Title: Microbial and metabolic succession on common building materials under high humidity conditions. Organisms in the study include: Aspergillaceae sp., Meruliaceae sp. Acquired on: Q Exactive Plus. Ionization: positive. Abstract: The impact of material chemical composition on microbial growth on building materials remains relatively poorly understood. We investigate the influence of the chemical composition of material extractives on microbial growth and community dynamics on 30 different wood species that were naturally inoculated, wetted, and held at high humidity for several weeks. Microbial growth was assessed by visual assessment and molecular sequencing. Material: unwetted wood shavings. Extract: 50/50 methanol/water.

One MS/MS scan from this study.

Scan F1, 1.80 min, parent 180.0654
+++ [>25%]: 69.034 [C4H5O+],83.049 [C5H7O+ (C4H3NO2 lost)],111.044 [C6H7O2+ (C3H3NO lost)],129.054,147.044,180.065 [precursor]. ++ [5-25%]: 55.055 [C4H7+],57.034 [C3H5O+],59.049 [C3H7O+],68.997 [C3HO2+],71.049 [C4H7O+],73.028 [C3H5O2+],84.052,85.028 [C4H5O2+ (C5H5NO lost)],89.059,97.065 [C6H9O+ (C3HNO2 lost)],99.044 [C5H7O2+ (C4H3NO lost)],105.034 [C7H5O+ (C2H5NO2 lost)],107.049 [C7H7O+ (C2H3NO2 lost)],111.008 [C5H3O3+ (C4H7N lost)],111.968,112.047,119.049 [C8H7O+ (CH3NO2 lost)],125.060 [C7H9O2+ (C2HNO lost)],135.044 [C8H7O2+ (CH3NO lost)],139.003,140.034 [C6H6NO3+ (C3H4 lost)],143.070,145.050,148.047,163.075. + [<5%]: 91.054,103.039,119.086,123.044,163.038.
Best ion formula, uncertain: C9H10NO3+. Confidence 0.82.
